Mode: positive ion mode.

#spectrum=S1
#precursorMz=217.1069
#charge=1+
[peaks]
55.054:354 = C4H7+
67.054:67 = C5H7+
83.049:533 = C5H7O+
85.064:53 = C5H9O+
89.060:145 = C4H9O2+
95.085:68 = C7H11+
101.060:257 = C5H9O2+
111.044:825 = C6H7O2+
113.060:58 = C6H9O2+
127.075:97 = C7H11O2+ (loss of C3H6O3)
129.055:210 = C6H9O3+ (loss of C4H8O2)
155.070:999 = C8H11O3+ (loss of C2H6O2)
173.081:783 = C8H13O4+ (loss of C2H4O)
217.107:788 = C10H17O5+ precursor
ID: Composition C10H17O5+; not identified further. Estimated probability 0.90. Retention time: 4.6 min.

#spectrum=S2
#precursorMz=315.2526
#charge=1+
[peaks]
55.054:173 = C4H7+
67.054:177 = C5H7+
69.070:400 = C5H9+
79.054:151 = C6H7+
81.070:326 = C6H9+
93.070:309 = C7H9+
95.085:245 = C7H11+
97.065:155 = C6H9O+
97.101:221 = C7H13+
107.085:123 = C8H11+
121.101:585 = C9H13+
139.112:546 = C9H15O+
203.128:999 = C10H19O4+
259.190:437 = C14H27O4+ (piece *OC(=O)CCCCCCCCC(=O)OCCCC)
ID: [M+H]+ of Dibutyl sebacate (C18H34O4); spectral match. C(C)CCOC(=O)CCCCCCCCC(=O)OCCCC. Retention time: 4.6 min.

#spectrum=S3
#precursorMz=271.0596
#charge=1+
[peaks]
81.070:31
91.054:23 = C7H7+
95.085:25
105.070:27
137.023:30 = C7H5O3+
141.070:51 = C11H9+
153.018:43 = C7H5O4+
165.070:31 = C13H9+
169.064:100 = C12H9O+
197.059:107 = C13H9O2+ (loss of C2H2O3)
215.070:102 = C13H11O3+ (loss of C2O2)
225.053:33
253.049:34 = C15H9O4+ (loss of H2O)
271.059:999 = C15H11O5+ precursor
ID: Formula only (level 4): ion C15H11O5+; adduct uncertain. Retention time: 4.7 min.

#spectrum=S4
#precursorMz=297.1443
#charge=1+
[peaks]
60.045:42 = C2H6NO+
67.054:75 = C5H7+
69.070:43 = C5H9+
70.065:268 = C4H8N+
84.081:535 = C5H10N+
85.065:43 = C5H9O+
86.096:77 = C5H12N+
126.055:270 = C6H8NO2+
126.091:44 = C7H12NO+
130.086:154 = C6H12NO2+
154.123:75 = C9H16NO+
182.117:93 = C10H16NO2+
255.134:56 = C12H19N2O4+ (loss of C2H2O)
297.145:999 = C14H21N2O5+ precursor
ID: Ion formula probably C14H21N2O5+. Estimated probability 0.50. Retention time: 4.6 min.

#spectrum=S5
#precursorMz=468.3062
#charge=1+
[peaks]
55.054:24
83.060:71 = C4H7N2+
93.045:52 = C5H5N2+
95.060:56 = C5H7N2+
97.101:23
110.071:999 = C5H8N3+
156.077:503 = C6H10N3O2+
468.306:652 = C24H42N3O6+ precursor
ID: Composition C24H42N3O6+; not identified further. Class: Carboxylic acids and derivatives. Estimated probability 1.00. Retention time: 4.6 min.

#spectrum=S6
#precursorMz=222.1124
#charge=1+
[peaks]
58.065:435 = C3H8N+
59.073:62
91.060:63
91.067:62
107.049:77 = C7H7O+
110.918:29
118.041:158 = C8H6O+•
119.049:393 = C8H7O+
122.035:40
135.044:368 = C8H7O2+ (loss of C4H9NO)
162.055:221 = C9H8NO2+ (loss of C3H8O)
163.039:222 = C9H7O3+ (loss of C3H9N)
178.122:292 = C11H16NO+ (loss of CO2)
222.112:999 = C12H16NO3+ precursor
ID: Composition C12H16NO3+; not identified further. Estimated probability 1.00. Retention time: 4.6 min.

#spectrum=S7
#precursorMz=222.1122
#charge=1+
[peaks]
58.065:532 = C3H8N+
59.049:45 = C3H7O+
59.073:78
91.063:130
91.068:29
107.049:101 = C7H7O+
118.041:155 = C8H6O+•
119.049:403 = C8H7O+
135.044:300 = C8H7O2+ (loss of C4H9NO)
162.055:128 = C9H8NO2+ (loss of C3H8O)
163.038:152 = C9H7O3+ (loss of C3H9N)
178.123:350 = C11H16NO+ (loss of CO2)
222.112:999 = C12H16NO3+ precursor
ID: Composition C12H16NO3+; not identified further. Estimated probability 1.00. Retention time: 4.6 min.

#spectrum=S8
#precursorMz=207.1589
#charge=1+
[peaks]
57.034:47 = C3H5O+
59.049:306 = C3H7O+
73.065:999 = C4H9O+
91.054:62 = C7H7+
91.068:36
105.070:42 = C8H9+
119.049:27
119.085:30
120.081:40
147.043:30
147.117:29
161.096:33
164.046:42
179.070:26
ID: Ion C10H23O4+, likely [M+H]+ of C10H22O4; structure open. Class: Organooxygen compounds. Estimated probability 0.96. Retention time: 4.7 min.
Structure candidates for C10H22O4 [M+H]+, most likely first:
- 0.44 COCC(C)OCC(C)OCC(C)O
- 0.04 2-[2-(2-methoxypropoxy)propoxy]propan-1-ol, COC(C)COC(C)COC(C)CO
- 0.52 something else

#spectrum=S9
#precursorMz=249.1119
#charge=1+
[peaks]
59.049:68 = C3H7O+
128.062:113 = C10H8+•
129.070:133 = C10H9+
131.085:142 = C10H11+
144.057:65 = C10H8O+•
159.080:207 = C11H11O+ (loss of C3H6O3)
170.073:66 = C12H10O+•
171.080:63 = C12H11O+ (loss of C2H6O3)
173.059:62 = C11H9O2+ (loss of C3H8O2)
187.075:143 = C12H11O2+ (loss of C2H6O2)
189.091:65 = C12H13O2+ (loss of C2H4O2)
204.078:97 = C12H12O3+•
231.101:97 = C14H15O3+ (loss of H2O)
249.112:999 = C14H17O4+ precursor
ID: Composition C14H17O4+; not identified further. Estimated probability 1.00. Retention time: 4.5 min.

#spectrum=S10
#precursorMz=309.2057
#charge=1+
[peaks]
57.034:125 = C3H5O+
67.054:207 = C5H7+
79.054:179 = C6H7+
81.070:301 = C6H9+
93.070:178 = C7H9+
95.049:136 = C6H7O+
95.085:148 = C7H11+
97.028:130 = C5H5O2+
99.080:140 = C6H11O+
107.085:137 = C8H11+
119.049:212 = C8H7O+
147.044:999 = C9H7O2+
273.185:123 = C18H25O2+ (loss of 2 H2O)
291.197:282
ID: Composition C18H29O4+; not identified further. Estimated probability 0.91. Retention time: 4.6 min.

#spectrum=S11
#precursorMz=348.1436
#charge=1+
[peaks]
67.054:44 = C5H7+
107.049:93 = C7H7O+
136.062:48
145.064:29
173.059:34
207.080:68 = C15H11O+
221.096:152 = C16H13O+
225.091:168 = C15H13O2+
249.091:251 = C17H13O2+ (loss of CH9NO4)
267.101:427 = C17H15O3+ (loss of CH7NO3)
277.086:54 = C18H13O3+ (loss of H9NO3)
285.112:36
295.096:999 = C18H15O4+ (loss of 2 H2O + NH3)
313.106:163 = C18H17O5+ (loss of H2O + NH3)
ID: Ion C18H22NO6+, likely [M+NH4]+ of C18H18O6; structure open. Estimated probability 0.98. Retention time: 4.6 min.
Structure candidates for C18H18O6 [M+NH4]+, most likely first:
- 0.09 O=C(O)CCc1ccc(O)c(-c2cc(CCC(=O)O)ccc2O)c1
- 0.04 2,2-bis(3-hydroxyphenyl)hexanedioic acid, O=C(O)CCCC(C(=O)O)(c1cccc(O)c1)c1cccc(O)c1
- 0.03 O=C(O)CCc1cccc(O)c1-c1c(O)cccc1CCC(=O)O (in silico)
- 0.84 something else

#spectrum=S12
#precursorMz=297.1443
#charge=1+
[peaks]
60.045:42 = C2H6NO+
67.054:64 = C5H7+
69.070:49 = C5H9+
70.065:41 = C4H8N+
84.081:581 = C5H10N+
85.065:62 = C5H9O+
86.096:70 = C5H12N+
126.055:301 = C6H8NO2+
126.091:74 = C7H12NO+
130.086:110 = C6H12NO2+
154.086:29 = C8H12NO2+
210.112:44 = C11H16NO3+ (loss of C3H5NO2)
255.134:61 = C12H19N2O4+ (loss of C2H2O)
297.144:999 = C14H21N2O5+ precursor
ID: Ion C14H21N2O5+, likely [M+H]+ of C14H20N2O5; structure open. Class: Carboxylic acids and derivatives. Estimated probability 0.94. Retention time: 4.5 min.
Structure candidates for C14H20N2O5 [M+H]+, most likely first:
- 0.10 CC(=O)NC(CCCCn1cc(O)c(=O)cc1C)C(=O)O (in silico)
- 0.07 CC(=O)NC(CCCCn1ccc(=O)c(O)c1C)C(=O)O (in silico)
- 0.83 something else

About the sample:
Organism or sample type: Mus musculus
Instrument: Q Exactive
Study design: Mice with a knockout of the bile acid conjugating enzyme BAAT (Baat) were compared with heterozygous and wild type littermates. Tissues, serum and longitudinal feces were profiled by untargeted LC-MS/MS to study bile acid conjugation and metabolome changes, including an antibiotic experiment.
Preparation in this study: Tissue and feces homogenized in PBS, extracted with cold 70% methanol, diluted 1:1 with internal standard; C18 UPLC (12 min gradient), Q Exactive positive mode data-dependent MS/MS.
Extract: 70% methanol
Genotype: Baat knockout
Material: feces
Project: BAAT knockout mouse metabolome
Keywords: Mouse, bile acid, BAAT
MassIVE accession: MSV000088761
